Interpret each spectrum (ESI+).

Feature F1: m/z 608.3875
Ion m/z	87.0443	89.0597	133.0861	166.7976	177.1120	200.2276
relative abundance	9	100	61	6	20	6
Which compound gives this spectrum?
HO-PEG13-OH, OCCOCCOCCOCCOCCOCCOCCOCCOCCOCCOCCOCCOCCO; C26H54O14, [M+NH4]+. No standard was run. Confidence 0.97. Retention 148 s.
Ranked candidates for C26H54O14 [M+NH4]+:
- HO-PEG13-OH, OCCOCCOCCOCCOCCOCCOCCOCCOCCOCCOCCOCCOCCO: 0.97
- other: 0.03
Annotated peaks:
- 177.1120 C8H17O4+ from *CCOCCOCCOCCO
- 133.0861 C6H13O3+ from *CCOCCOCCO
- 89.0597 C4H9O2+ from *CCOCCO
- 87.0443 C4H7O2+

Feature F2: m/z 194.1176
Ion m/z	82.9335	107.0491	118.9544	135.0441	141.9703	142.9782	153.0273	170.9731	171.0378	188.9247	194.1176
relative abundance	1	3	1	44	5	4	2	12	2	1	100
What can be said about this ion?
The ion is C11H16NO2+. Confidence 0.92. Retention 502 s.
Annotated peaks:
- 194.1176 precursor
- 135.0441 C8H7O2+
- 107.0491 C7H7O+

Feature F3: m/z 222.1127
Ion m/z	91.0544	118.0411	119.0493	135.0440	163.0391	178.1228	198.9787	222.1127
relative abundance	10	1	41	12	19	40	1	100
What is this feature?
The ion is C12H16NO3+. Confidence 1.00. Retention 48 s.
Annotated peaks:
- 222.1127 precursor
- 178.1228 C11H16NO+
- 163.0391 C9H7O3+
- 135.0440 C8H7O2+
- 119.0493 C8H7O+
- 91.0544 C7H7+

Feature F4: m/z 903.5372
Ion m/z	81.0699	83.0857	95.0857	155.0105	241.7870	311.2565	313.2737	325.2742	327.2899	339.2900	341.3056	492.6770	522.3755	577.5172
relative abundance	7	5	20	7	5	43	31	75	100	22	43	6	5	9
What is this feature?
No annotation. Retention 294 s.

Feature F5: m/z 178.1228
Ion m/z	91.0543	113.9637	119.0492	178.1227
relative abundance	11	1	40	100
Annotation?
The ion is C11H16NO+. Confidence 0.94. Retention 69 s.
Annotated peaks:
- 178.1227 precursor
- 119.0492 C8H7O+
- 91.0543 C7H7+

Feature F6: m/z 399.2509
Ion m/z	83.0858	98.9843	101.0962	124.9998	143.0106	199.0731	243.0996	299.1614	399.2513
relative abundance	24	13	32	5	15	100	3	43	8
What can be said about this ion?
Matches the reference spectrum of Tri(butoxyethyl)phosphate. Formula C18H39O7P, ion [M+H]+, structure CCCCOCCOP(=O)(OCCOCCCC)OCCOCCCC. Retention 318 s.
Annotated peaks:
- 399.2513 precursor
- 299.1614 C12H28O6P+ from *OP(=O)(OCCOCCCC)OCCOCCCC
- 243.0996 C8H20O6P+
- 199.0731 C6H16O5P+
- 143.0106 C2H8O5P+
- 124.9998 C2H6O4P+
- 101.0962 C6H13O+ from *CCOCCCC
- 98.9843 H4O4P+
- 83.0858 C6H11+

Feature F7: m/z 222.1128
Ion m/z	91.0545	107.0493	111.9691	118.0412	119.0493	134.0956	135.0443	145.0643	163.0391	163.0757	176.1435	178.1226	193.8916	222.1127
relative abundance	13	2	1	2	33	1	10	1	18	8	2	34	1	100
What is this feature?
The ion is C12H16NO3+. Confidence 1.00. Retention 123 s.
Annotated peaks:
- 222.1127 precursor
- 178.1226 C11H16NO+
- 163.0757 C10H11O2+
- 163.0391 C9H7O3+
- 135.0443 C8H7O2+
- 119.0493 C8H7O+
- 107.0493 C7H7O+
- 91.0545 C7H7+

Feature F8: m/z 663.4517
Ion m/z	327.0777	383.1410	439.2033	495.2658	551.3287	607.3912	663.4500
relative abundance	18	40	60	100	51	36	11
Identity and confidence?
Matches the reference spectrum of Tris(2,4-di-tert-butylphenyl)phosphate. Formula C42H63O4P, ion [M+H]+, structure CC(C)(C)c1ccc(OP(=O)(Oc2ccc(C(C)(C)C)cc2C(C)(C)C)Oc2ccc(C(C)(C)C)cc2C(C)(C)C)c(C(C)(C)C)c1. Retention 339 s.
Annotated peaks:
- 663.4500 precursor
- 607.3912 C38H56O4P+
- 551.3287 C34H48O4P+
- 495.2658 C30H40O4P+
- 439.2033 C26H32O4P+
- 383.1410 C22H24O4P+

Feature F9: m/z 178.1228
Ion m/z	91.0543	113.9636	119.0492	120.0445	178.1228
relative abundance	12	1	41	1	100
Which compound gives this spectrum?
The ion is C11H16NO+. Confidence 1.00. Retention 37 s.
Ranked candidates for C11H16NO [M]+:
- trimethyl(phenacyl)azanium, C[N+](C)(C)CC(=O)c1ccccc1: 0.14
- (2-formylphenyl)methyl-trimethylazanium, C[N+](C)(C)Cc1ccccc1C=O: 0.09
- trimethyl-(4-methylbenzoyl)azanium, Cc1ccc(C(=O)[N+](C)(C)C)cc1: 0.07
- [(E)-2-(4-hydroxyphenyl)ethenyl]-trimethylazanium, C[N+](C)(C)C=Cc1ccc(O)cc1: 0.06
- other: 0.64
Annotated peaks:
- 178.1228 precursor
- 119.0492 C8H7O+
- 91.0543 C7H7+

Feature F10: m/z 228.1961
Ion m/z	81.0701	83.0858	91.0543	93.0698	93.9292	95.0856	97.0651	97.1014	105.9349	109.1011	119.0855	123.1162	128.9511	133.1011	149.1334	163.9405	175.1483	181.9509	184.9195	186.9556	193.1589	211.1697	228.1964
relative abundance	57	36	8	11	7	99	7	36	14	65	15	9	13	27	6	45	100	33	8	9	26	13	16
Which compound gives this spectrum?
The ion is C13H26NO2+. Confidence 1.00. Retention 245 s.
Annotated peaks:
- 228.1964 precursor
- 211.1697 C13H23O2+
- 193.1589 C13H21O+
- 175.1483 C13H19+
- 149.1334 C11H17+
- 133.1011 C10H13+
- 123.1162 C9H15+
- 119.0855 C9H11+
- 109.1011 C8H13+
- 97.1014 C7H13+
- 97.0651 C6H9O+
- 95.0856 C7H11+
- 93.0698 C7H9+
- 91.0543 C7H7+
- 83.0858 C6H11+
- 81.0701 C6H9+

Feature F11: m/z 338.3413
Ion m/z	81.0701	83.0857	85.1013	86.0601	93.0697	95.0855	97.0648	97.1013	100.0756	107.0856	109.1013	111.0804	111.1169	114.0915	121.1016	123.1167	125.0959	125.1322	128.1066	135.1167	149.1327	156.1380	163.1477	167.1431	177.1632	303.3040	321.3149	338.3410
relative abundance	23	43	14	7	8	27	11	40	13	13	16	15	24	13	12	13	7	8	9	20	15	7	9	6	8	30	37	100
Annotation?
Likely formula C22H43NO ([M+H]+, ion C22H44NO+). Confidence 0.96. Retention 339 s.
Annotated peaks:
- 338.3410 precursor
- 321.3149 C22H41O+
- 303.3040 C22H39+
- 177.1632 C13H21+
- 167.1431 C11H19O+
- 163.1477 C12H19+
- 156.1380 C9H18NO+
- 149.1327 C11H17+
- 135.1167 C10H15+
- 128.1066 C7H14NO+
- 125.1322 C9H17+
- 125.0959 C8H13O+
- 123.1167 C9H15+
- 121.1016 C9H13+
- 114.0915 C6H12NO+
- 111.1169 C8H15+
- 111.0804 C7H11O+
- 109.1013 C8H13+
- 107.0856 C8H11+
- 100.0756 C5H10NO+
- 97.1013 C7H13+
- 97.0648 C6H9O+
- 95.0855 C7H11+
- 93.0697 C7H9+
- 86.0601 C4H8NO+
- 85.1013 C6H13+
- 83.0857 C6H11+
- 81.0701 C6H9+

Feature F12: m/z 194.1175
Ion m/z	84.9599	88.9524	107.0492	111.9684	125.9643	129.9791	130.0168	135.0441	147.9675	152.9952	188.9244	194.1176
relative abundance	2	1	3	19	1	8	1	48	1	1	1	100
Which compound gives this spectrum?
The ion is C11H16NO2+. Confidence 1.00. Retention 469 s.
Ranked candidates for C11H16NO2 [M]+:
- (4-carboxyphenyl)methyl-trimethylazanium, C[N+](C)(C)Cc1ccc(C(=O)O)cc1: 0.37
- other: 0.63
Annotated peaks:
- 194.1176 precursor
- 135.0441 C8H7O2+
- 107.0492 C7H7O+

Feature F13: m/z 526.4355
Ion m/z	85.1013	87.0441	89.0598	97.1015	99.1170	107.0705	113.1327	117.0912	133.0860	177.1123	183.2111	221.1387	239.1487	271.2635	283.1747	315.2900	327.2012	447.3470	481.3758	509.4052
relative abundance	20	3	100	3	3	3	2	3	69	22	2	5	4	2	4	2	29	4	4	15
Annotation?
Likely formula C27H56O8 ([M+NH4]+, ion C27H60NO8+). Confidence 0.97. Retention 331 s.
Ranked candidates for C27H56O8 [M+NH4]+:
- CCCCCCCCCCCCCOCCOCCOCCOCCOCCOCCOCCO: 0.19
- CCCCCCCCCCCC(C)OCCOCCOCCOCCOCCOCCOCCO (in silico): 0.10
- other: 0.71
Annotated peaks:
- 509.4052 C27H57O8+
- 327.2012 C14H31O8+
- 283.1747 C12H27O7+
- 85.1013 C6H13+

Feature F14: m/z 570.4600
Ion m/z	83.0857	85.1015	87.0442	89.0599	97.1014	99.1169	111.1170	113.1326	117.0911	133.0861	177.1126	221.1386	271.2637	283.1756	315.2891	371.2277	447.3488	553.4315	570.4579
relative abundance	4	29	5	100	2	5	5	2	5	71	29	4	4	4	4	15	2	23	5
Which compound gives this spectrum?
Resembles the [M+NH4]+ spectrum of Polidocanol (CCCCCCCCCCCCOCCOCCOCCOCCOCCOCCOCCOCCOCCO, m/z 600.4681); the precursor differs by -CH2O. Likely C29H60O9, observed as [M+NH4]+. The scaffold is a hypothesis. Retention 328 s.
Annotated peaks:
- 570.4579 precursor
- 553.4315 C29H61O9+
- 371.2277 C16H35O9+
- 283.1756 C12H27O7+
- 271.2637 C17H35O2+
- 221.1386 C10H21O5+
- 177.1126 C8H17O4+
- 133.0861 C6H13O3+
- 117.0911 C6H13O2+
- 113.1326 C8H17+
- 111.1170 C8H15+
- 99.1169 C7H15+
- 97.1014 C7H13+
- 89.0599 C4H9O2+
- 87.0442 C4H7O2+
- 85.1015 C6H13+
- 83.0857 C6H11+

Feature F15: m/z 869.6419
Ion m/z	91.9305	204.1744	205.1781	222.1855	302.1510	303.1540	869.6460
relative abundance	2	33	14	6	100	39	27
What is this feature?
Not annotated. Retention 350 s.

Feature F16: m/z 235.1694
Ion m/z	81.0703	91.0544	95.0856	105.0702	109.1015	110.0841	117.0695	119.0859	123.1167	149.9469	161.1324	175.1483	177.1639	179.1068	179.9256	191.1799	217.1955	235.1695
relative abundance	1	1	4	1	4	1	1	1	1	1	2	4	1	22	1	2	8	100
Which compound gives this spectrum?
Likely formula C15H22O2 ([M+H]+, ion C15H23O2+). Confidence 0.96. Retention 26 s.
Ranked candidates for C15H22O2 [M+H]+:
- 3,5-Ditert-butyl-4-hydroxybenzaldehyde, CC(C)(C)c1cc(C=O)cc(C(C)(C)C)c1O: 0.48
- 3,5-Di-tert-butylsalicylaldehyde, CC(C)(C)c1cc(C=O)c(O)c(C(C)(C)C)c1: 0.07
- other: 0.45
Annotated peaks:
- 235.1695 precursor
- 191.1799 C14H23+
- 179.1068 C11H15O2+
- 177.1639 C13H21+
- 175.1483 C13H19+
- 161.1324 C12H17+
- 123.1167 C9H15+
- 119.0859 C9H11+
- 117.0695 C9H9+
- 109.1015 C8H13+
- 105.0702 C8H9+
- 95.0856 C7H11+
- 91.0544 C7H7+
- 81.0703 C6H9+

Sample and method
Instrument: Q-Exactive
Study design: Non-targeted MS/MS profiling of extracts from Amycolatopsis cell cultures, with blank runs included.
Method: Q-Exactive LC-MS/MS
Run type: blank
Study: Amycolatopsis Extracts
